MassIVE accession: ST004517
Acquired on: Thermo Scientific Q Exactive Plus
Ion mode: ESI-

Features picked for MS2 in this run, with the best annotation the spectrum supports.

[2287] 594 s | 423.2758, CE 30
{68.0843, 1}
{69.0346, 2} C4H5O-
{83.0503, 1} C5H7O-
{97.0656, 1} C6H9O-
{233.1541, 1} C15H21O2- loss of C9H18O4
{263.2011, 2} C17H27O2- loss of C7H12O4
{299.2383, 1} C21H31O- loss of C3H8O5
{341.2485, 1} C23H33O2- loss of CH6O4
{359.2590, 1} C23H35O3- loss of CH2O2 + H2O
{405.2639, 1} C24H37O5- loss of H2O
{423.2751, 100} precursor
-> The ion is C24H39O6-. (p = 1.00)

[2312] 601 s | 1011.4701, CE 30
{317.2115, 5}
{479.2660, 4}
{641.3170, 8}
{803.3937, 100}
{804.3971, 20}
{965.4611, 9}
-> No confident match or formula.

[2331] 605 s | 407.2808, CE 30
{68.0150, 1}
{69.0345, 1} C4H5O-
{343.2645, 3} C23H35O2- loss of CH2O2 + H2O
{345.2799, 1} C23H37O2- loss of CH2O3
{361.2750, 3} C23H37O3- loss of CH2O2
{363.2911, 1} C23H39O3- loss of CO2
{371.2568, 1}
{407.2802, 100} precursor
-> The ion is C24H39O5-. Likely class: Steroids and steroid derivatives. (p = 1.00)

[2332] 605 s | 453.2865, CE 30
{68.0748, 6}
{407.2805, 100} C24H39O5- loss of CH2O2
{408.2837, 11}
-> The ion is C25H41O7-. (p = 0.99)

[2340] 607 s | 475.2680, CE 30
{67.9625, 6}
{343.2639, 4} C23H35O2- loss of C2H5NaO5
{407.2801, 100} C24H39O5- loss of CHNaO2
{408.2845, 11}
{475.2677, 94} precursor
-> The ion is C25H40NaO7-. This ion alone may not settle the call. (p = 0.97)

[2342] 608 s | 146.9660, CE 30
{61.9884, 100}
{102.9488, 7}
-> Unassigned.

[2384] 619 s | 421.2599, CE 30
{67.9494, 4}
{235.1319, 1}
{298.8469, 1}
{299.2370, 1} C21H31O- loss of C3H6O5
{337.2026, 1} C19H29O5- loss of C5H8O
{347.2231, 2} C21H31O4- loss of C3H6O2
{349.2386, 6} C21H33O4- loss of C3H4O2
{361.2388, 1} C22H33O4- loss of C2H4O2
{377.2697, 10} C23H37O4- loss of CO2
{378.2730, 1}
{403.2487, 6} C24H35O5- loss of H2O
{421.2597, 100} precursor
-> The ion is C24H37O6-. (p = 1.00)

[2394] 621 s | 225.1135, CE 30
{61.9882, 11}
{73.0293, 12} C3H5O2- loss of C9H12O2
{104.9280, 18}
{163.1126, 10} C11H15O- loss of CH2O3
{181.1232, 100} C11H17O2- loss of CO2
{225.1134, 28} precursor
-> The ion is C12H17O4-. (p = 1.00)

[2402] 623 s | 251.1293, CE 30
{123.0452, 6} C7H7O2- loss of C7H12O2
{135.0452, 5} C8H7O2- loss of C6H12O2
{165.1278, 2} C11H17O- loss of C3H2O3
{189.1286, 16} C13H17O- loss of CH2O3
{191.1088, 2}
{207.1391, 21} C13H19O2- loss of CO2
{231.0308, 2}
{233.1182, 35} C14H17O3- loss of H2O
{251.1289, 100} precursor
-> Likely formula C14H20O4 ([M-H]-, ion C14H19O4-). (p = 0.99).
Chance of each structure for C14H20O4 [M-H]-: O=C(O)CCCCCCCc1cc(O)cc(O)c1 (in silico), p=13%; something else, p=87%

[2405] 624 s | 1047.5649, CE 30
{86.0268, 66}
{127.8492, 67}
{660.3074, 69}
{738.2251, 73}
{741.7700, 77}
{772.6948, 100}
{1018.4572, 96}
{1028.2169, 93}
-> No annotation.

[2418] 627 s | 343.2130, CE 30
{61.9884, 2}
{125.0974, 2} C8H13O-
{141.0923, 8} C8H13O2-
{153.0911, 2} C9H13O2- loss of C9H18O4
{171.1028, 3} C9H15O3- loss of C9H16O3
{201.1131, 14} C10H17O4- loss of C8H14O2
{263.2014, 4} C17H27O2- loss of CH4O4
{265.8044, 1}
{307.1915, 3} C18H27O4- loss of 2 H2O
{325.2021, 11} C18H29O5- loss of H2O
{329.8619, 1}
{343.2125, 100} precursor
-> The ion is C18H31O6-. (p = 1.00)

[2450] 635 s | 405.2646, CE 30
{219.1385, 1} C14H19O2- loss of C10H18O3
{325.2560, 1}
{343.2638, 1} C23H35O2- loss of CH2O3
{361.2752, 2} C23H37O3- loss of CO2
{387.2530, 2} C24H35O4- loss of H2O
{405.2643, 100} precursor
-> The ion is C24H37O5-. (p = 1.00)

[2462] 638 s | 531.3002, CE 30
{59.0328, 2}
{59.0360, 5}
{96.9600, 29} HO4S-
{531.3000, 100} precursor
-> Likely formula C27H48O8S ([M-H]-, ion C27H47O8S-). Likely class: Steroids and steroid derivatives. (p = 0.95).
Chance of each structure for C27H48O8S [M-H]-: CC(C)C(O)CCC(C)C1CC(OS(=O)(=O)O)C2C3CC(O)C4(O)CC(O)CCC4(C)C3CCC12C, p=15%; 5b-Cyprinol sulfate, CC(CCCC(CO)COS(=O)(=O)O)C1CCC2C3C(O)CC4CC(O)CCC4(C)C3CC(O)C12C, p=9%; CC(C)CCCC(C)C1C(OS(=O)(=O)O)C(O)C2C3CC(O)C4(O)CC(O)CCC4(C)C3CCC21C, p=7%; CC(CCCC(C)C1CC(O)C2C3CC(O)C4(O)CC(O)CCC4(C)C3CCC12C)COS(=O)(=O)O, p=4%; CC(CO)CCCC(C)C1CC(OS(=O)(=O)O)C2C3CC(O)C4(O)CC(O)CCC4(C)C3CCC12C, p=4%; something else, p=61%

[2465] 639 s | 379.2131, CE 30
{72.9929, 2} C2HO3-
{73.0294, 1} C3H5O2-
{75.0087, 8} C2H3O3-
{146.8932, 1}
{190.1237, 1}
{299.1486, 1}
{315.1966, 1} C20H27O3- loss of CH2O2 + H2O
{379.2124, 100} precursor
-> The ion is C21H31O6-. (p = 0.99).
Chance of each structure for C21H32O6 [M-H]-: CC12CCC(O)CC1CCC1C2C(=O)CC2(C)C1CCC2(O)C(O)C(=O)O, p=36%; something else, p=64%

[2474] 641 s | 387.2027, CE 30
{59.0139, 4} C2H3O2-
{68.0925, 5}
{115.0399, 21} C5H7O3-
{153.0917, 1} C9H13O2-
{171.1023, 5} C9H15O3-
{209.1544, 8} C13H21O2- loss of C6H10O6
{227.1653, 15} C13H23O3- loss of C6H8O5
{235.1337, 1} C14H19O3- loss of C5H12O5
{253.1439, 2} C14H21O4- loss of C5H10O4
{271.1551, 13} C14H23O5- loss of C5H8O3
{307.1923, 1}
{351.1811, 3} C19H27O6- loss of 2 H2O
{369.1922, 14} C19H29O7- loss of H2O
{387.2021, 100} precursor
-> Likely formula C19H32O8 ([M-H]-, ion C19H31O8-). Likely class: Fatty Acyls. (p = 0.98)

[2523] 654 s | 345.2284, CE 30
{57.0343, 1} C3H5O-
{125.0969, 1} C8H13O-
{171.1021, 1} C9H15O3- loss of C9H18O3
{247.2069, 6} C17H27O- loss of CH6O5
{265.2170, 6} C17H29O2- loss of CH4O4
{266.9426, 1}
{283.2278, 1} C17H31O3- loss of CH2O3
{291.1961, 4} C18H27O3- loss of 3 H2O
{309.2065, 10} C18H29O4- loss of 2 H2O
{327.2173, 16} C18H31O5- loss of H2O
{328.2220, 1}
{345.2281, 100} precursor
-> Likely formula C18H34O6 ([M-H]-, ion C18H33O6-). Likely class: Fatty Acyls. (p = 1.00).
Chance of each structure for C18H34O6 [M-H]-: Phloionic acid, O=C(O)CCCCCCCC(O)C(O)CCCCCCCC(=O)O, p=30%; O=C(O)CCCCCCCCC(O)C(O)CCCCCCC(=O)O (in silico), p=3%; something else, p=67%

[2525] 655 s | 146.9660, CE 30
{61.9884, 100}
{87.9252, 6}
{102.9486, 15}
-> No confident match or formula.

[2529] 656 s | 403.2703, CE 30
{58.0317, 2}
{84.0350, 2}
{91.0400, 4} C3H7O3-
{126.0733, 2}
{127.1130, 2} C8H15O-
{139.1128, 9} C9H15O-
{143.1078, 2} C8H15O2-
{157.1237, 6} C9H17O2-
{157.1746, 2}
{171.1021, 15} C9H15O3-
{211.1340, 17} C12H19O3- loss of C9H20O4
{229.1443, 27} C12H21O4- loss of C9H18O3
{229.1649, 2}
{236.0954, 2}
{251.2687, 2}
{293.2140, 7}
{303.1813, 10} C15H27O6- loss of C6H12O
{311.2248, 8}
{329.2345, 18}
{340.6841, 2}
{385.2603, 2} C21H37O6- loss of H2O
{403.2711, 100} precursor
-> The ion is C21H39O7-. (p = 1.00)

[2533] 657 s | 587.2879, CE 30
{120.0818, 68} C8H10N-
{124.0768, 22} C7H10NO-
{164.0721, 13} C9H10NO2-
{215.1185, 15} C13H15N2O-
{241.1348, 29} C15H17N2O-
{243.1501, 25} C15H19N2O-
{245.1660, 5} C15H21N2O-
{255.1504, 56} C16H19N2O-
{287.1404, 87} C16H19N2O3-
{288.1431, 6}
{289.1559, 9} C16H21N2O3-
{360.2089, 6}
{374.2238, 15} C24H28N3O-
{375.2307, 6}
{418.2137, 4} C25H28N3O3- loss of C8H11NO3
{499.3063, 8} C31H39N4O2- loss of C2O4
{543.2978, 100} C32H39N4O4- loss of CO2
{544.2993, 12}
{587.2869, 62} precursor
-> Likely formula C33H40N4O6 ([M-H]-, ion C33H39N4O6-). (p = 1.00).
Chance of each structure for C33H40N4O6 [M-H]-: CCC1=C(C)C(C=c2[nH]c(=Cc3[nH]c(CC4NC(=O)C(C)=C4CC)c(C)c3CCC(=O)O)c(CCC(=O)O)c2C)=NC1=O, p=26%; C=CC1=C(C)C(=O)NC1Cc1[nH]c(Cc2[nH]c3c(c2C)C(=O)CC3=C2NC(C(=O)O)C(C)C2CCC(=O)O)c(CC)c1C, p=7%; CCC1=C(C)C(=O)NC1=Cc1[nH]c(Cc2[nH]c(C=C3NC(=O)C(C)=C3CC)c(CCC(=O)O)c2C)c(C)c1CCC(=O)O, p=4%; something else, p=63%

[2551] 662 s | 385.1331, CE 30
{79.9573, 28}
{80.9649, 3} HO3S-
{133.9169, 1}
{136.0524, 4} C8H8O2-•
{149.0606, 8} C9H9O2-
{165.0547, 2} C9H9O3-
{229.0173, 19} C9H9O5S- loss of C9H16O2
{261.1852, 1} C17H25O2- loss of CO5S
{305.1763, 7} C18H25O4- loss of SO3
{367.2129, 1}
{385.1325, 100} precursor
-> Likely formula C18H26O7S ([M-H]-, ion C18H25O7S-). (p = 0.99).
Chance of each structure for C18H26O7S [M-H]-: Cc1c(OS(=O)(=O)O)cc2c(c1C)OC(C)(CCCC(C)C(=O)O)CC2 (in silico), p=20%; something else, p=80%

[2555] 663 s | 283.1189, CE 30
{93.0342, 6} C6H5O- loss of C8H14O5
{165.1282, 5} C11H17O- loss of C3H2O5
{177.1284, 66} C12H17O- loss of C2H2O5
{239.1289, 100} C13H19O4- loss of CO2
{283.1185, 81} precursor
-> Likely formula C14H20O6 ([M-H]-, ion C14H19O6-). (p = 0.98).
Chance of each structure for C14H20O6 [M-H]-: Cc1c(CCCC(C)O)oc(CCC(=O)O)c1C(=O)O, p=15%; Rhytismatone A, CCCCCCCC(O)=C1C(=O)CC(C(=O)O)OC1=O, p=14%; CCCCCCC1OC(=O)C2C(CC(=O)O)C(=O)OC12 (in silico), p=6%; something else, p=65%

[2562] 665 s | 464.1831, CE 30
{74.0245, 3} C2H4NO2-
{96.9598, 9}
{122.0615, 4} C7H8NO-
{150.0931, 4} C9H12NO-
{239.1209, 6}
{251.1195, 7} C16H15N2O-
{252.1269, 8}
{253.1350, 44} C16H17N2O-
{333.1474, 4}
{333.1981, 3}
{346.1572, 5}
{348.1723, 39} C21H22N3O2- loss of C4H4O4
{360.1727, 8} C24H24O3-•
{361.1787, 5}
{376.2035, 24} C23H26N3O2- loss of C2O4
{420.1929, 83} C24H26N3O4- loss of CO2
{421.1969, 7}
{464.1826, 100} precursor
-> Likely formula C25H27N3O6 ([M-H]-, ion C25H26N3O6-). (p = 0.98).
Chance of each structure for C25H27N3O6 [M-H]-: Uroerythrin, C=CC1=C(C)C(=O)N=C1C=c1[nH]c(=Cc2[nH]c(O)c(C)c2CCC(=O)O)c(CCC(=O)O)c1C, p=43%; C=CC1=C(C)C(C=c2[nH]c(=Cc3[nH]c(O)c(C)c3CCC(=O)O)c(CCC(=O)O)c2C)=NC1=O, p=23%; something else, p=34%

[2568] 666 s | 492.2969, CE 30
{61.9884, 80}
{84.0091, 100} C3H2NO2-
{407.2788, 5} C24H39O5- loss of C3H3NO2
-> The ion is best explained as C27H42NO7-.

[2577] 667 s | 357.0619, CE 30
{67.9785, 6}
{121.0293, 100} C7H5O2-
{181.0656, 8} C13H9O- loss of C5H4O7
{225.0557, 8} C14H9O3- loss of C4H4O5
{313.0717, 7} C17H13O6- loss of CO2
{357.0615, 60} precursor
-> Likely formula C18H14O8 ([M-H]-, ion C18H13O8-). (p = 0.98).
Chance of each structure for C18H14O8 [M-H]-: 4-[2-(4-carboxybenzoyl)oxyethoxycarbonyl]benzoic acid, O=C(O)c1ccc(C(=O)OCCOC(=O)c2ccc(C(=O)O)cc2)cc1, p=30%; 3-[2-(3-carboxybenzoyl)oxyethoxycarbonyl]benzoic acid, O=C(O)c1cccc(C(=O)OCCOC(=O)c2cccc(C(=O)O)c2)c1, p=5%; something else, p=65%

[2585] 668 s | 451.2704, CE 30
{223.9451, 5}
{244.2425, 5}
{405.2645, 100} C24H37O5- loss of CH2O2
{406.2714, 8}
-> The ion is C25H39O7-. (p = 1.00)
